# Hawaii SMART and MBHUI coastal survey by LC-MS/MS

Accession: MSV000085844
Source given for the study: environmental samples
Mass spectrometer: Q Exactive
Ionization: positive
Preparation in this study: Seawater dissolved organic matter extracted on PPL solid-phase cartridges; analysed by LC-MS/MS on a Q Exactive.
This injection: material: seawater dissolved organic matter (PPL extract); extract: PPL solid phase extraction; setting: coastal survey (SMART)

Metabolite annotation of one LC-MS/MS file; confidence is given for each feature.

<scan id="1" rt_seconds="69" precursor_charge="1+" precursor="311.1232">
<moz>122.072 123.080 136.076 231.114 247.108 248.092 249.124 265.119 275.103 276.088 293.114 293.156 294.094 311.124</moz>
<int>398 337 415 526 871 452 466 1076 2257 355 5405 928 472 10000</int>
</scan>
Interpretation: C14H19N2O6+; most likely C14H18N2O6 as [M+H]+. No structure assigned. (p = 0.88).
Peaks:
  123.080: C8H11O+
  136.076: C8H10NO+
  231.114: C13H15N2O2+ (CH4O4 lost)
  247.108: C13H15N2O3+ (CH2O2 + H2O lost)
  248.092: C13H14NO4+ (CH5NO2 lost)
  249.124: C13H17N2O3+ (CH2O3 lost)
  265.119: C13H17N2O4+ (CH2O2 lost)
  275.103: C14H15N2O4+ (2 H2O lost)
  276.088: C14H14NO5+ (H2O + NH3 lost)
  293.114: C14H17N2O5+ (H2O lost)
  311.124: precursor
Candidates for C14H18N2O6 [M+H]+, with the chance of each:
  O=C(O)CCCNC1=CC(=O)C(NCCCC(=O)O)=CC1=O (14%)
  O=C(O)CCCCNC=CC1=CC(C(=O)O)=NC(C(=O)O)C1 (in silico) (6%)
  something else (80%)

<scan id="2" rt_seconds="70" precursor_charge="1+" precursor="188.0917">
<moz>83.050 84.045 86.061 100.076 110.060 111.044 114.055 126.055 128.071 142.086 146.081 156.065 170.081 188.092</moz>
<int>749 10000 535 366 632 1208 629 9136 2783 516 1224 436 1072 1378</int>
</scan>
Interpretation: The ion is C8H14NO4+. Likely class: Organooxygen compounds. (p = 1.00).
Peaks:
  83.050: C5H7O+
  84.045: C4H6NO+
  86.061: C4H8NO+
  110.060: C6H8NO+ (C2H6O3 lost)
  111.044: C6H7O2+ (C2H7NO2 lost)
  114.055: C5H8NO2+ (C3H6O2 lost)
  126.055: C6H8NO2+ (C2H6O2 lost)
  128.071: C6H10NO2+ (C2H4O2 lost)
  142.086: C7H12NO2+ (CH2O2 lost)
  146.081: C6H12NO3+ (C2H2O lost)
  156.065: C7H10NO3+ (CH4O lost)
  170.081: C8H12NO3+ (H2O lost)
  188.092: precursor

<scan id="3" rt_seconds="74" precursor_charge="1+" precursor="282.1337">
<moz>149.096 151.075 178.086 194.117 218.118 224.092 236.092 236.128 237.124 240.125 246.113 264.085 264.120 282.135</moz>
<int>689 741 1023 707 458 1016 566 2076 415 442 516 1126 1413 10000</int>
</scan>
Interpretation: C14H20NO5+; most likely C14H19NO5 as [M+H]+. No structure assigned. (p = 0.91).
Peaks:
  149.096: C10H13O+
  151.075: C9H11O2+
  178.086: C10H12NO2+
  194.117: C11H16NO2+ (C3H4O3 lost)
  218.118: C13H16NO2+ (CH2O2 + H2O lost)
  224.092: C11H14NO4+ (C3H6O lost)
  236.092: C12H14NO4+ (C2H6O lost)
  236.128: C13H18NO3+ (CH2O2 lost)
  240.125: C12H18NO4+ (C2H2O lost)
  246.113: C14H16NO3+ (2 H2O lost)
  282.135: precursor

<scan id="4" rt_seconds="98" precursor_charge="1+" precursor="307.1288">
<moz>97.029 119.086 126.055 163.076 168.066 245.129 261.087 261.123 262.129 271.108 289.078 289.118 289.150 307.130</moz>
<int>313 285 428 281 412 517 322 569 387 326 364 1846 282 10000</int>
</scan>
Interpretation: The ion is C15H19N2O5+. (p = 0.96).
Peaks:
  97.029: C5H5O2+
  119.086: C9H11+
  126.055: C6H8NO2+
  163.076: C10H11O2+
  168.066: C8H10NO3+
  245.129: C14H17N2O2+ (CH2O3 lost)
  271.108: C15H15N2O3+ (2 H2O lost)
  289.118: C15H17N2O4+ (H2O lost)
  307.130: precursor

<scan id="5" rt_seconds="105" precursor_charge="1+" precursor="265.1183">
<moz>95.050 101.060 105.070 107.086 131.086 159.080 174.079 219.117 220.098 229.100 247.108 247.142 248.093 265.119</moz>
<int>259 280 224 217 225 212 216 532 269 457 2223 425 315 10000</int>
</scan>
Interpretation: The ion is C13H17N2O4+. (p = 0.99).
Peaks:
  95.050: C6H7O+
  101.060: C5H9O2+
  105.070: C8H9+
  107.086: C8H11+
  131.086: C10H11+
  159.080: C11H11O+
  220.098: C12H14NO3+ (CH3NO lost)
  247.108: C13H15N2O3+ (H2O lost)
  248.093: C13H14NO4+ (NH3 lost)
  265.119: precursor

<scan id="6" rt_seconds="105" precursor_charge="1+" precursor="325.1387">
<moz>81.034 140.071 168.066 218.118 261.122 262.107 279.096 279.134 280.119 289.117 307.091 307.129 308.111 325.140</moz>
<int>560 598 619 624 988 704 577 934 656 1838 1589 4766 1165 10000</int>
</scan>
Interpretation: The ion is C15H21N2O6+. (p = 0.99).
Peaks:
  81.034: C5H5O+
  140.071: C7H10NO2+
  168.066: C8H10NO3+
  218.118: C13H16NO2+
  279.134: C14H19N2O4+ (CH2O2 lost)
  280.119: C14H18NO5+ (CH3NO lost)
  307.129: C15H19N2O5+ (H2O lost)
  325.140: precursor

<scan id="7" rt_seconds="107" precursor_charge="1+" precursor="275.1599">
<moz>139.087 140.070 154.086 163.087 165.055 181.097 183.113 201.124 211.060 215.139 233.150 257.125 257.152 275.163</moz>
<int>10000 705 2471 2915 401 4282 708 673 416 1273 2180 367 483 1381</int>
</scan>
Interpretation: The ion is C12H23N2O5+. (p = 0.95).
Peaks:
  139.087: C7H11N2O+
  140.070: C7H10NO2+
  154.086: C8H12NO2+
  163.087: C9H11N2O+
  165.055: C9H9O3+
  181.097: C9H13N2O2+ (C3H10O3 lost)
  183.113: C9H15N2O2+ (C3H8O3 lost)
  201.124: C9H17N2O3+ (C3H6O2 lost)
  215.139: C10H19N2O3+ (C2H4O2 lost)
  233.150: C10H21N2O4+ (C2H2O lost)
  275.163: precursor

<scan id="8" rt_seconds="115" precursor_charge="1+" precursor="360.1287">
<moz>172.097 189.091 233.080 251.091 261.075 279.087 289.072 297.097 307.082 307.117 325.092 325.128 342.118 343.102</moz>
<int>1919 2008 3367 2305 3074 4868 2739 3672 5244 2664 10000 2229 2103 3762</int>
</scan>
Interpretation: C15H22NO9+; most likely C15H18O9 as [M+NH4]+. No structure assigned. (p = 0.94).
Peaks:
  172.097: C8H14NO3+
  189.091: C12H13O2+
  251.091: C13H15O5+
  279.087: C14H15O6+ (CH7NO3 lost)
  289.072: C15H13O6+ (H9NO3 lost)
  297.097: C14H17O7+ (CH5NO2 lost)
  307.082: C15H15O7+ (2 H2O + NH3 lost)
  325.092: C15H17O8+ (H2O + NH3 lost)

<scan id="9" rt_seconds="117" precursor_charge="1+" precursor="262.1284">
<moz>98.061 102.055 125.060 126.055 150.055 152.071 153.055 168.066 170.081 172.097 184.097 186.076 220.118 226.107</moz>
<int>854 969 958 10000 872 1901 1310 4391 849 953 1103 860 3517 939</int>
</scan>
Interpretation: The ion is C11H20NO6+. (p = 1.00).
Peaks:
  98.061: C5H8NO+
  102.055: C4H8NO2+
  125.060: C7H9O2+
  126.055: C6H8NO2+
  150.055: C8H8NO2+
  152.071: C8H10NO2+
  153.055: C8H9O3+
  168.066: C8H10NO3+ (C3H10O3 lost)
  170.081: C8H12NO3+ (C3H8O3 lost)
  172.097: C8H14NO3+ (C3H6O3 lost)
  184.097: C9H14NO3+ (C2H6O3 lost)
  186.076: C8H12NO4+ (C3H8O2 lost)
  220.118: C9H18NO5+ (C2H2O lost)

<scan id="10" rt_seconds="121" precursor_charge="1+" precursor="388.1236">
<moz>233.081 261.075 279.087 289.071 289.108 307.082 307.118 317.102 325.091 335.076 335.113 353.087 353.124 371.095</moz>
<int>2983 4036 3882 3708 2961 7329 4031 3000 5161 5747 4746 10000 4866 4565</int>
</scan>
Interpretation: C16H22NO10+; most likely C16H18O10 as [M+NH4]+. No structure assigned. (p = 0.92).
Peaks:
  233.081: C13H13O4+
  279.087: C14H15O6+
  289.071: C15H13O6+ (CH9NO4 lost)
  307.082: C15H15O7+ (CH7NO3 lost)
  353.087: C16H17O9+ (H2O + NH3 lost)

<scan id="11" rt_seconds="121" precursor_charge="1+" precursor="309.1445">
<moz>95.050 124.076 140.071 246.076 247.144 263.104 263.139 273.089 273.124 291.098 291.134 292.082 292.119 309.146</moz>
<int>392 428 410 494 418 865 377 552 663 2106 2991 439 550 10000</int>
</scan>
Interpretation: The ion is C15H21N2O5+. (p = 0.99).
Peaks:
  95.050: C6H7O+
  124.076: C7H10NO+
  140.071: C7H10NO2+
  246.076: C13H12NO4+ (C2H9NO lost)
  247.144: C14H19N2O2+ (CH2O3 lost)
  263.104: C13H15N2O4+ (C2H6O lost)
  273.124: C15H17N2O3+ (2 H2O lost)
  291.134: C15H19N2O4+ (H2O lost)
  292.119: C15H18NO5+ (NH3 lost)
  309.146: precursor

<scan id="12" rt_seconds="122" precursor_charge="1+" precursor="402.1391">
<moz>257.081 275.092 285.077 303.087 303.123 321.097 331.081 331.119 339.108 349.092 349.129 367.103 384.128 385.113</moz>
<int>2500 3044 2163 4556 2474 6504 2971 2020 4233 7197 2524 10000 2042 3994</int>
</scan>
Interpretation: C17H24NO10+; most likely C17H20O10 as [M+NH4]+. No structure assigned. (p = 0.97).
Peaks:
  257.081: C15H13O4+
  275.092: C15H15O5+
  285.077: C16H13O5+
  303.087: C16H15O6+ (CH9NO4 lost)
  321.097: C16H17O7+ (CH7NO3 lost)
  339.108: C16H19O8+ (CH5NO2 lost)
  349.092: C17H17O8+ (2 H2O + NH3 lost)
  367.103: C17H19O9+ (H2O + NH3 lost)
  385.113: C17H21O10+ (NH3 lost)

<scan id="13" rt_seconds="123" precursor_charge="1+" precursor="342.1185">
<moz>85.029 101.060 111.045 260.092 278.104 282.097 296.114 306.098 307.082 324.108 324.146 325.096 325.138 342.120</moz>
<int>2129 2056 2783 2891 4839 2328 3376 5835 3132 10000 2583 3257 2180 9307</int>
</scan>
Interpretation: The ion is C15H20NO8+. (p = 0.99).
Peaks:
  85.029: C4H5O2+
  101.060: C5H9O2+
  111.045: C6H7O2+
  260.092: C14H14NO4+ (CH6O4 lost)
  278.104: C14H16NO5+ (CH2O2 + H2O lost)
  282.097: C13H16NO6+ (C2H4O2 lost)
  296.114: C14H18NO6+ (CH2O2 lost)
  306.098: C15H16NO6+ (2 H2O lost)
  307.082: C15H15O7+ (H2O + NH3 lost)
  324.108: C15H18NO7+ (H2O lost)
  342.120: precursor

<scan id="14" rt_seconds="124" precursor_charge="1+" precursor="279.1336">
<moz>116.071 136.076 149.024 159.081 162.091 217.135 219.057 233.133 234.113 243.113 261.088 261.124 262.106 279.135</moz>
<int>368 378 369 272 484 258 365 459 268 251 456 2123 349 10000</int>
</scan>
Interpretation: Ion formula probably C14H19N2O4+. (p = 0.57).
Peaks:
  116.071: C5H10NO2+
  136.076: C8H10NO+
  149.024: C8H5O3+
  159.081: C11H11O+
  217.135: C13H17N2O+ (CH2O3 lost)
  234.113: C13H16NO3+ (CH3NO lost)
  243.113: C14H15N2O2+ (2 H2O lost)
  261.124: C14H17N2O3+ (H2O lost)
  279.135: precursor

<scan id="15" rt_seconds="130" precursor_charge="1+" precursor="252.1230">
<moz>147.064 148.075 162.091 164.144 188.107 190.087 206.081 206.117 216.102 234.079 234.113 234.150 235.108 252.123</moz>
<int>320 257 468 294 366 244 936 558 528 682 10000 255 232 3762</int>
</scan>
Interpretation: C13H18NO4+; most likely C13H17NO4 as [M+H]+. No structure assigned. (p = 0.93).
Peaks:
  162.091: C10H12NO+ (C3H6O3 lost)
  206.081: C11H12NO3+ (C2H6O lost)
  206.117: C12H16NO2+ (CH2O2 lost)
  216.102: C13H14NO2+ (2 H2O lost)
  234.113: C13H16NO3+ (H2O lost)
  252.123: precursor

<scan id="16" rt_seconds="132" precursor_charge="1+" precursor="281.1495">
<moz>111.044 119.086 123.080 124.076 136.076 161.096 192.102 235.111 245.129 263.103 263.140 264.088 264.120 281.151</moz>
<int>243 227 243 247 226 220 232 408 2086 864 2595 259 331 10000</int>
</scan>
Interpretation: The ion is C14H21N2O4+. (p = 0.95).
Peaks:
  111.044: C6H7O2+
  119.086: C9H11+
  123.080: C8H11O+
  124.076: C7H10NO+
  136.076: C8H10NO+
  161.096: C11H13O+
  192.102: C11H14NO2+ (C3H7NO2 lost)
  245.129: C14H17N2O2+ (2 H2O lost)
  263.140: C14H19N2O3+ (H2O lost)
  281.151: precursor

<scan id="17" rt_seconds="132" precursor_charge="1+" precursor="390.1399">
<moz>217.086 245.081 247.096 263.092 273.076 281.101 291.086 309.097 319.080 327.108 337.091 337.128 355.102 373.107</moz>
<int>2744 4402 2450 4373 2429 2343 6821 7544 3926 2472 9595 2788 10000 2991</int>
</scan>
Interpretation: C16H24NO10+; most likely C16H20O10 as [M+NH4]+. No structure assigned. (p = 0.98).
Peaks:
  217.086: C13H13O3+
  245.081: C14H13O4+
  247.096: C14H15O4+
  263.092: C14H15O5+
  273.076: C15H13O5+
  291.086: C15H15O6+ (CH9NO4 lost)
  309.097: C15H17O7+ (CH7NO3 lost)
  327.108: C15H19O8+ (CH5NO2 lost)
  355.102: C16H19O9+ (H2O + NH3 lost)

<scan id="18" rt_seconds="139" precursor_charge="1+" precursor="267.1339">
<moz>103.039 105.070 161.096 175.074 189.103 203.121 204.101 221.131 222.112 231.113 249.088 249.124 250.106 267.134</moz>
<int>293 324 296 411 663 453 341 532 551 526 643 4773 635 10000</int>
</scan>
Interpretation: The ion is C13H19N2O4+. (p = 0.95).
Peaks:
  103.039: C4H7O3+
  105.070: C8H9+
  161.096: C11H13O+
  189.103: C11H13N2O+ (C2H6O3 lost)
  231.113: C13H15N2O2+ (2 H2O lost)
  249.124: C13H17N2O3+ (H2O lost)
  267.134: precursor

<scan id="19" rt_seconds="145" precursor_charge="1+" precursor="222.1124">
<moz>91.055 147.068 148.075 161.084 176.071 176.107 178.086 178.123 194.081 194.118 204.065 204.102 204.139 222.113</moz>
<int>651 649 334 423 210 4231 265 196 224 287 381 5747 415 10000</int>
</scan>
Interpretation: C12H16NO3+; most likely C12H15NO3 as [M+H]+. No structure assigned. (p = 0.91).
Peaks:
  91.055: C7H7+
  147.068: C9H9NO+•
  148.075: C9H10NO+ (C3H6O2 lost)
  176.107: C11H14NO+ (CH2O2 lost)
  194.118: C11H16NO2+ (CO lost)
  204.102: C12H14NO2+ (H2O lost)
  222.113: precursor

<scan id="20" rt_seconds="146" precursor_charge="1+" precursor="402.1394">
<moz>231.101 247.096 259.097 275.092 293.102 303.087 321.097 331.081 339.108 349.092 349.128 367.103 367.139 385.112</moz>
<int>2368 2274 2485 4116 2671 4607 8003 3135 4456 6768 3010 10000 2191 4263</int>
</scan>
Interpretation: C17H24NO10+; most likely C17H20O10 as [M+NH4]+. No structure assigned. (p = 0.94).
Peaks:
  259.097: C15H15O4+
  275.092: C15H15O5+
  293.102: C15H17O6+
  303.087: C16H15O6+ (CH9NO4 lost)
  321.097: C16H17O7+ (CH7NO3 lost)
  339.108: C16H19O8+ (CH5NO2 lost)
  349.092: C17H17O8+ (2 H2O + NH3 lost)
  367.103: C17H19O9+ (H2O + NH3 lost)
